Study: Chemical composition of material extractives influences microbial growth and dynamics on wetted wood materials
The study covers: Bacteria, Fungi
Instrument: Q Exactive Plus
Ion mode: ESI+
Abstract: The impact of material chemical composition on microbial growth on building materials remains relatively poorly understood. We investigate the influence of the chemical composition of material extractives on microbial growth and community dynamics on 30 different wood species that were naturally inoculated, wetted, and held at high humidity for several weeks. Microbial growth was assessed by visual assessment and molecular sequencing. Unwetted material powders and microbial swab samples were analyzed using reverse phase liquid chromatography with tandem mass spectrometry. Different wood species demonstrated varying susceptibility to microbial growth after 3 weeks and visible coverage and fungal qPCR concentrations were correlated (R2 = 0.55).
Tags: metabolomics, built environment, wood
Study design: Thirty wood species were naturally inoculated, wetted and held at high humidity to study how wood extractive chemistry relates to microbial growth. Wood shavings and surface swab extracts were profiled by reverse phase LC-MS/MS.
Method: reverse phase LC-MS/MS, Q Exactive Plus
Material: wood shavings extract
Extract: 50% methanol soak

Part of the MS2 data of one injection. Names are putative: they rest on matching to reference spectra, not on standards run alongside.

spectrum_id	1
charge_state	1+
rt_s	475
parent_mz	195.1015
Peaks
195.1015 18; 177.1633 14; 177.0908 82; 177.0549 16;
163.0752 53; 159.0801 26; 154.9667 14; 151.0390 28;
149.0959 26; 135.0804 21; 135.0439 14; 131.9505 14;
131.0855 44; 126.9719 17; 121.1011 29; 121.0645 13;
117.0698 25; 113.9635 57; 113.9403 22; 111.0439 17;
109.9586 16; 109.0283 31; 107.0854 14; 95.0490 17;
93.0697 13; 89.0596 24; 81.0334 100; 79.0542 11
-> Ion formula C11H15O3+; adduct and structure open. Estimated probability 1.00.
Peak formulas, by exact mass: 195.1015 C11H15O3+ (precursor); 177.0908 C11H13O2+ loss of H2O; 163.0752 C10H11O2+ loss of CH4O; 159.0801 C11H11O+ loss of 2 H2O; 151.0390 C8H7O3+ loss of C3H8; 149.0959 C10H13O+ loss of CH2O2; 135.0804 C9H11O+ loss of C2H4O2; 135.0439 C8H7O2+ loss of C3H8O; 131.0855 C10H11+ loss of CH2O2 + H2O; 121.1011 C9H13+ loss of C2H2O3; 121.0645 C8H9O+ loss of C3H6O2; 117.0698 C9H9+ loss of C2H6O3; 111.0439 C6H7O2+ loss of C5H8O; 109.0283 C6H5O2+ loss of C5H10O; 107.0854 C8H11+ loss of C3H4O3; 95.0490 C6H7O+; 93.0697 C7H9+; 81.0334 C5H5O+; 79.0542 C6H7+

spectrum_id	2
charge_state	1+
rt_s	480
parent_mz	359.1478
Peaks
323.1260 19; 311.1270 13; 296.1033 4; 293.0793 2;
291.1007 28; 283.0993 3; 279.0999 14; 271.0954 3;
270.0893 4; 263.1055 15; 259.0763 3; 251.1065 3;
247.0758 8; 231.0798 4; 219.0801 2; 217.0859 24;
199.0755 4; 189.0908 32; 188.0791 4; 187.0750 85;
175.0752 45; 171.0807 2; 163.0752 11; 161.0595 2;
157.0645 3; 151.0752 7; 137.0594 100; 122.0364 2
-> Level 3: C20H22O6 | [M+H]+ | pinoresinol or isomer | COc1cc(C2OCC3C(c4ccc(O)c(OC)c4)OCC23)ccc1O.
Peak formulas, by exact mass: 311.1270 C19H19O4+ loss of CH4O2; 293.0793 C18H13O4+ loss of C2H10O2; 291.1007 C19H15O3+ loss of CH8O3; 271.0954 C16H15O4+ loss of C4H8O2; 263.1055 C18H15O2+ loss of C2H8O4; 251.1065 C17H15O2+; 247.0758 C17H11O2+; 231.0798 C17H11O+; 217.0859 C13H13O3+; 199.0755 C13H11O2+; 189.0908 C12H13O2+; 187.0750 C12H11O2+; 175.0752 C11H11O2+; 157.0645 C11H9O+; 151.0752 C9H11O2+; 137.0594 C8H9O2+

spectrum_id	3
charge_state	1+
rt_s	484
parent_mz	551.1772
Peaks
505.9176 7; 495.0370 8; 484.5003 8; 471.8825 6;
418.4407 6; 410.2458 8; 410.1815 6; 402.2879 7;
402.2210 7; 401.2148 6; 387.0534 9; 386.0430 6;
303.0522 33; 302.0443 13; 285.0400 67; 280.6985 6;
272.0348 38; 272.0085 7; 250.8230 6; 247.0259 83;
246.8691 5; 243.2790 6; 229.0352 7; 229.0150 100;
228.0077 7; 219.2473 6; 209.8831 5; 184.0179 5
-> No confident match or formula.

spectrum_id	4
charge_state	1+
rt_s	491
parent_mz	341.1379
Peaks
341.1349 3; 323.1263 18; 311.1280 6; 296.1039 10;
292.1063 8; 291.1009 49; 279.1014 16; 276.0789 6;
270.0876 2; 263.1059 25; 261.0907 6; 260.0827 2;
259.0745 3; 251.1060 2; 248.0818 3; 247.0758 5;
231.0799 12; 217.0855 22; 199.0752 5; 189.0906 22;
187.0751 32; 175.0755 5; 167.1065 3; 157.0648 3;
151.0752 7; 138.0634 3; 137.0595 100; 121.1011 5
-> Ion formula C20H21O5+; adduct and structure open. Estimated probability 1.00.
Peak formulas, by exact mass: 341.1349 C20H21O5+ (precursor); 323.1263 C20H19O4+ loss of H2O; 311.1280 C19H19O4+ loss of CH2O; 291.1009 C19H15O3+ loss of CH6O2; 279.1014 C18H15O3+ loss of C2H6O2; 263.1059 C18H15O2+ loss of C2H6O3; 261.0907 C18H13O2+ loss of C2H8O3; 247.0758 C17H11O2+ loss of C3H10O3; 231.0799 C17H11O+; 217.0855 C13H13O3+; 199.0752 C13H11O2+; 189.0906 C12H13O2+; 187.0751 C12H11O2+; 175.0755 C11H11O2+; 151.0752 C9H11O2+; 137.0595 C8H9O2+; 121.1011 C9H13+

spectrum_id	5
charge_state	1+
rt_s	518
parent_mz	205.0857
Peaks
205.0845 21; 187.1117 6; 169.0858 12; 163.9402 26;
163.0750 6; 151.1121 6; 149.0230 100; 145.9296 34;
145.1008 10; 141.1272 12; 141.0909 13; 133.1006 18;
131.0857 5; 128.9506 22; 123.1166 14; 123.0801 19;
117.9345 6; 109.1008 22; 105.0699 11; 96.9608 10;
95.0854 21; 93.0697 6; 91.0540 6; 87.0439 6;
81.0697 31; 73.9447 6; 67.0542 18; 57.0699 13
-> Ion formula C12H13O3+; adduct and structure open. Estimated probability 0.98.
Possible structures for C12H14O4 [M+H-H2O]+ (probability): Monobutyl phthalate, CCCCOC(=O)c1ccccc1C(=O)O: 0.07; Diethyl phthalate, CCOC(=O)c1ccccc1C(=O)OCC: 0.04; not listed: 0.89
Peak formulas, by exact mass: 205.0845 C12H13O3+ (precursor); 163.0750 C10H11O2+ loss of C2H2O; 149.0230 C8H5O3+ loss of C4H8; 133.1006 C10H13+ loss of C2O3; 131.0857 C10H11+ loss of C2H2O3; 123.0801 C8H11O+ loss of C4H2O2; 105.0699 C8H9+; 93.0697 C7H9+; 91.0540 C7H7+; 87.0439 C4H7O2+; 81.0697 C6H9+; 67.0542 C5H7+; 57.0699 C4H9+

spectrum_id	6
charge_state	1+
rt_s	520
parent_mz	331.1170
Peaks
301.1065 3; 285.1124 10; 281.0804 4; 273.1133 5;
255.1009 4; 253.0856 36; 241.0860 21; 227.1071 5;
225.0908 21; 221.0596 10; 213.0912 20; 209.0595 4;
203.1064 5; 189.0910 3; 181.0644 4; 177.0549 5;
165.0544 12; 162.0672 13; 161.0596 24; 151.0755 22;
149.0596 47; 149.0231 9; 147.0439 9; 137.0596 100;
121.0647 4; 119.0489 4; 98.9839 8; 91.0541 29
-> C18H19O6+; most likely C18H18O6 as [M+H]+. No structure assigned. Estimated probability 0.87.
Peak formulas, by exact mass: 285.1124 C17H17O4+ loss of CH2O2; 281.0804 C17H13O4+ loss of CH6O2; 255.1009 C16H15O3+ loss of C2H4O3; 253.0856 C16H13O3+ loss of C2H6O3; 241.0860 C15H13O3+ loss of C3H6O3; 227.1071 C15H15O2+; 225.0908 C15H13O2+; 221.0596 C15H9O2+; 213.0912 C14H13O2+; 209.0595 C14H9O2+; 203.1064 C13H15O2+; 181.0644 C13H9O+; 177.0549 C10H9O3+; 165.0544 C9H9O3+; 162.0672 C10H10O2+•; 161.0596 C10H9O2+; 151.0755 C9H11O2+; 149.0596 C9H9O2+; 149.0231 C8H5O3+; 147.0439 C9H7O2+; 137.0596 C8H9O2+; 121.0647 C8H9O+; 91.0541 C7H7+

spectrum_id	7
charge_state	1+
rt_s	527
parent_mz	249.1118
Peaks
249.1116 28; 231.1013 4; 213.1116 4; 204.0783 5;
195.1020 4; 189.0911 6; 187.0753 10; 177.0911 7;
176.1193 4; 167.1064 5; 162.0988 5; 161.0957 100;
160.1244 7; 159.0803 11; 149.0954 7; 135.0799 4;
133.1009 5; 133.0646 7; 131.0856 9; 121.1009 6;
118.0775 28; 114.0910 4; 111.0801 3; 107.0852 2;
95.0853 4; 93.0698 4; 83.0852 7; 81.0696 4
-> Ion formula C14H17O4+; adduct and structure open. Estimated probability 0.99.
Peak formulas, by exact mass: 249.1116 C14H17O4+ (precursor); 195.1020 C11H15O3+ loss of C3H2O; 189.0911 C12H13O2+ loss of C2H4O2; 187.0753 C12H11O2+ loss of C2H6O2; 177.0911 C11H13O2+ loss of C3H4O2; 167.1064 C10H15O2+ loss of C4H2O2; 161.0957 C11H13O+ loss of C3H4O3; 159.0803 C11H11O+ loss of C3H6O3; 149.0954 C10H13O+; 135.0799 C9H11O+; 133.1009 C10H13+; 133.0646 C9H9O+; 131.0856 C10H11+; 121.1009 C9H13+; 118.0775 C9H10+•; 95.0853 C7H11+; 83.0852 C6H11+

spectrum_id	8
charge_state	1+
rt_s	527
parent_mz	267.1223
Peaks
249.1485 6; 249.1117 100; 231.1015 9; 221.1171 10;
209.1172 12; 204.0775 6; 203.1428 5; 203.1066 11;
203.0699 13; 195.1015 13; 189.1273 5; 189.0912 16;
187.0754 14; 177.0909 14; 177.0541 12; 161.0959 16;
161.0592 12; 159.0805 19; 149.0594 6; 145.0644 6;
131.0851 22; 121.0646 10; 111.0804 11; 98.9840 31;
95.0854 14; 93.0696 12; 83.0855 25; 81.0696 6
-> C14H19O5+; most likely C14H18O5 as [M+H]+. No structure assigned. Estimated probability 0.94.
Peak formulas, by exact mass: 249.1117 C14H17O4+ loss of H2O; 231.1015 C14H15O3+ loss of 2 H2O; 221.1171 C13H17O3+ loss of CH2O2; 209.1172 C12H17O3+ loss of C2H2O2; 203.1066 C13H15O2+ loss of CH2O2 + H2O; 203.0699 C12H11O3+ loss of C2H8O2; 195.1015 C11H15O3+ loss of C3H4O2; 189.1273 C13H17O+ loss of CH2O4; 189.0912 C12H13O2+ loss of C2H6O3; 187.0754 C12H11O2+ loss of C2H8O3; 177.0909 C11H13O2+ loss of C3H6O3; 177.0541 C10H9O3+ loss of C4H10O2; 161.0959 C11H13O+; 161.0592 C10H9O2+; 159.0805 C11H11O+; 149.0594 C9H9O2+; 145.0644 C10H9O+; 131.0851 C10H11+; 121.0646 C8H9O+; 111.0804 C7H11O+; 95.0854 C7H11+; 93.0696 C7H9+; 83.0855 C6H11+; 81.0696 C6H9+

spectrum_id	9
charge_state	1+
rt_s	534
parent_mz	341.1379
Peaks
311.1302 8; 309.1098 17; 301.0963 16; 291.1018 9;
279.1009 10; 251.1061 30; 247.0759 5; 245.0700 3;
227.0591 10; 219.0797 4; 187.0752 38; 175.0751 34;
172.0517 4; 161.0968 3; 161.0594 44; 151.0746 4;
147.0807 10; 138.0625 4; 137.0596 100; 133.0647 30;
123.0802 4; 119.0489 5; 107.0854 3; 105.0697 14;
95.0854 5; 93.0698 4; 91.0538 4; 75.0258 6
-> Ion formula C20H21O5+; adduct and structure open. Estimated probability 1.00.
Peak formulas, by exact mass: 291.1018 C19H15O3+ loss of CH6O2; 279.1009 C18H15O3+ loss of C2H6O2; 251.1061 C17H15O2+ loss of C3H6O3; 247.0759 C17H11O2+ loss of C3H10O3; 219.0797 C16H11O+; 187.0752 C12H11O2+; 175.0751 C11H11O2+; 161.0594 C10H9O2+; 151.0746 C9H11O2+; 147.0807 C10H11O+; 137.0596 C8H9O2+; 133.0647 C9H9O+; 119.0489 C8H7O+; 105.0697 C8H9+; 95.0854 C7H11+; 93.0698 C7H9+

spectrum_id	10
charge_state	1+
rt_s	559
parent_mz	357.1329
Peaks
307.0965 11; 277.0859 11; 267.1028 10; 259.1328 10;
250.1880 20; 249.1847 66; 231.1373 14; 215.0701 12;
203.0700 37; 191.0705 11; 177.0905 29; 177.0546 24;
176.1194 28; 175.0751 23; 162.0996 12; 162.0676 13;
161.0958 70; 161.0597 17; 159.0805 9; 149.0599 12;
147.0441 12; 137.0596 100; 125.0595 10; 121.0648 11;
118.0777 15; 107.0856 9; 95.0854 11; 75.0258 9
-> Ion formula C20H21O6+; adduct and structure open. Estimated probability 0.94.
Possible structures (probability): Pluviatilol, COc1cc(C2OCC3C(c4ccc5c(c4)OCO5)OCC23)ccc1O as [M+H]+: 0.08; 6-hydroxypinoresinol, COc1cc(C2OCC3C2COC3(O)c2ccc(O)c(OC)c2)ccc1O as [M+H-H2O]+: 0.04; Balanophonin, COc1cc(C2Oc3c(OC)cc(C=CC=O)cc3C2CO)ccc1O as [M+H]+: 0.04; not listed: 0.84
Peak formulas, by exact mass: 307.0965 C19H15O4+ loss of CH6O2; 277.0859 C18H13O3+ loss of C2H8O3; 259.1328 C16H19O3+ loss of C4H2O3; 215.0701 C13H11O3+; 203.0700 C12H11O3+; 191.0705 C11H11O3+; 177.0905 C11H13O2+; 177.0546 C10H9O3+; 176.1194 C12H16O+•; 175.0751 C11H11O2+; 162.0676 C10H10O2+•; 161.0958 C11H13O+; 161.0597 C10H9O2+; 159.0805 C11H11O+; 149.0599 C9H9O2+; 147.0441 C9H7O2+; 137.0596 C8H9O2+; 125.0595 C7H9O2+; 121.0648 C8H9O+; 118.0777 C9H10+•; 107.0856 C8H11+; 95.0854 C7H11+

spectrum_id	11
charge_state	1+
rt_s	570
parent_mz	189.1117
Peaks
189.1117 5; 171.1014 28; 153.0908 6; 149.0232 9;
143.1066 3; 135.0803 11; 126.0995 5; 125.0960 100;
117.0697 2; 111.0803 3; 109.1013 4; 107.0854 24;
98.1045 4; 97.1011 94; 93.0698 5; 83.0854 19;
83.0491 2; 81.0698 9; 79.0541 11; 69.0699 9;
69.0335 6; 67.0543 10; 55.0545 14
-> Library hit: Azelaic acid; C9H16O4; [M+H]+; O=C(O)CCCCCCCC(=O)O. Shorthand FA 9:1;O2.
Peak formulas, by exact mass: 189.1117 C9H17O4+ (precursor); 171.1014 C9H15O3+ loss of H2O; 153.0908 C9H13O2+ loss of 2 H2O; 143.1066 C8H15O2+ loss of CH2O2; 135.0803 C9H11O+ loss of 3 H2O; 125.0960 C8H13O+ loss of CH2O2 + H2O; 117.0697 C9H9+ loss of H8O4; 111.0803 C7H11O+ loss of C2H6O3; 107.0854 C8H11+ loss of CH6O4; 97.1011 C7H13+ loss of C2H4O4; 93.0698 C7H9+ loss of C2H8O4; 83.0854 C6H11+; 83.0491 C5H7O+; 81.0698 C6H9+; 79.0541 C6H7+; 69.0699 C5H9+; 69.0335 C4H5O+; 67.0543 C5H7+; 55.0545 C4H7+

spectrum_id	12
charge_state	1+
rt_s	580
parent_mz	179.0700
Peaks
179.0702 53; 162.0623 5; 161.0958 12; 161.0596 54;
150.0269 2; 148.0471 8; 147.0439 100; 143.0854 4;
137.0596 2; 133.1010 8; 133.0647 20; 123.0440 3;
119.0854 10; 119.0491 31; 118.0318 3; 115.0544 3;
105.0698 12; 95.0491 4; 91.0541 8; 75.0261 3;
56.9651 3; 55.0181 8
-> Neutral formula C10H10O3 ([M+H]+); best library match Coniferyl aldehyde, SMILES c1(O)ccc(C=CC=O)cc1OC.
Peak formulas, by exact mass: 179.0702 C10H11O3+ (precursor); 161.0596 C10H9O2+ loss of H2O; 147.0439 C9H7O2+ coumaroyl acylium; 137.0596 C8H9O2+ loss of C2H2O; 133.0647 C9H9O+ loss of CH2O2; 123.0440 C7H7O2+ loss of C3H4O; 119.0491 C8H7O+ loss of C2H4O2; 115.0544 C9H7+ loss of CH2O2 + H2O; 105.0698 C8H9+ loss of C2H2O3; 95.0491 C6H7O+ loss of C4H4O2; 91.0541 C7H7+ benzyl/tropylium; 55.0181 C3H3O+

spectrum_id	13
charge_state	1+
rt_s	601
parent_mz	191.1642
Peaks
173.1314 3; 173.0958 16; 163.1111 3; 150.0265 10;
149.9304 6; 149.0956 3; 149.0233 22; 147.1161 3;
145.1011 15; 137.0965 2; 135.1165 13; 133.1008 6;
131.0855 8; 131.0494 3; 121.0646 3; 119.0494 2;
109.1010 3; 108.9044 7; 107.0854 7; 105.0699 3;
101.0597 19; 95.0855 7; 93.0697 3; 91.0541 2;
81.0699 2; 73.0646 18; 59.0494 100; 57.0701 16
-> C10H23O3+; most likely C10H22O3 as [M+H]+. No structure assigned. Estimated probability 0.91.
Possible structures for C10H22O3 [M+H]+ (probability): 1-(1-butoxypropan-2-yloxy)propan-2-ol, CCCCOCC(C)OCC(C)O: 0.17; 3-(3-butoxypropoxy)propan-1-ol, CCCCOCCCOCCCO (in silico): 0.03; not listed: 0.80
Peak formulas, by exact mass: 107.0854 C8H11+ loss of C2H12O3; 101.0597 C5H9O2+ loss of C5H14O; 95.0855 C7H11+ loss of C3H12O3; 73.0646 C4H9O+; 59.0494 C3H7O+; 57.0701 C4H9+

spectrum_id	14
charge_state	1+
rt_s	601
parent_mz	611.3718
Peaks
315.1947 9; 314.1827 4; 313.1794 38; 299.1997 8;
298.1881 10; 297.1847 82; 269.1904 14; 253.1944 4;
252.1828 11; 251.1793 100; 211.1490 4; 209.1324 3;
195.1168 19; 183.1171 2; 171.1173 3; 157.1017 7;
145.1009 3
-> Unassigned.

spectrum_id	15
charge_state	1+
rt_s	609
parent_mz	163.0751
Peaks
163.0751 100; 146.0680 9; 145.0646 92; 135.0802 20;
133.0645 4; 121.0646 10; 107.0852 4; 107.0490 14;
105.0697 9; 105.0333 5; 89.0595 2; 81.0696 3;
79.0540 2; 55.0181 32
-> Ion formula C10H11O2+; adduct and structure open. Estimated probability 1.00.
Peak formulas, by exact mass: 163.0751 C10H11O2+ (precursor); 145.0646 C10H9O+ loss of H2O; 135.0802 C9H11O+ loss of CO; 133.0645 C9H9O+ loss of CH2O; 121.0646 C8H9O+ loss of C2H2O; 107.0852 C8H11+ loss of C2O2; 107.0490 C7H7O+ loss of C3H4O; 105.0697 C8H9+ loss of C2H2O2; 105.0333 C7H5O+ loss of C3H6O; 55.0181 C3H3O+

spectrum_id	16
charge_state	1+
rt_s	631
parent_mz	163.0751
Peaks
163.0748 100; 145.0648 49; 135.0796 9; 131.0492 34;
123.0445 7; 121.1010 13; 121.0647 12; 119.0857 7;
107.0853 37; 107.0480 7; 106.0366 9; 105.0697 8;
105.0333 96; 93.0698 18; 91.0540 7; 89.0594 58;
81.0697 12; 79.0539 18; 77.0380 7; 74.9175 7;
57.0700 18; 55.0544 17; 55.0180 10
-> Ion formula C10H11O2+; adduct and structure open. Estimated probability 1.00.
Peak formulas, by exact mass: 163.0748 C10H11O2+ (precursor); 145.0648 C10H9O+ loss of H2O; 135.0796 C9H11O+ loss of CO; 131.0492 C9H7O+ loss of CH4O; 123.0445 C7H7O2+ loss of C3H4; 121.0647 C8H9O+ loss of C2H2O; 119.0857 C9H11+ loss of CO2; 107.0853 C8H11+ loss of C2O2; 105.0697 C8H9+ loss of C2H2O2; 105.0333 C7H5O+ loss of C3H6O; 93.0698 C7H9+ loss of C3H2O2; 91.0540 C7H7+ loss of C3H4O2; 81.0697 C6H9+ loss of C4H2O2; 79.0539 C6H7+ loss of C4H4O2; 77.0380 C6H5+ loss of C4H6O2; 55.0544 C4H7+; 55.0180 C3H3O+

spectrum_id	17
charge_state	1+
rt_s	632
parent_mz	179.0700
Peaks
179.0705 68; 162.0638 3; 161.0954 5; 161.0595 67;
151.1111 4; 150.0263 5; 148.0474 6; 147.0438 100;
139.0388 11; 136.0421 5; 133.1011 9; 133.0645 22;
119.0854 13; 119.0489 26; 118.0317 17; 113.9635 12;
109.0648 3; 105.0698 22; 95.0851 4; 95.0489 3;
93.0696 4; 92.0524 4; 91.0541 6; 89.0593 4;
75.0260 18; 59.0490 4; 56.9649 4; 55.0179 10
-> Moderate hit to Coniferyl aldehyde, COc1cc(C=CC=O)ccc1O; C10H10O3 as [M+H]+. The formula is firmer than the structure.
Peak formulas, by exact mass: 179.0705 C10H11O3+ (precursor); 161.0595 C10H9O2+ loss of H2O; 147.0438 C9H7O2+ loss of CH4O; 133.0645 C9H9O+ loss of CH2O2; 119.0489 C8H7O+ loss of C2H4O2; 105.0698 C8H9+ loss of C2H2O3; 95.0489 C6H7O+ loss of C4H4O2; 91.0541 C7H7+ loss of C3H4O3; 55.0179 C3H3O+
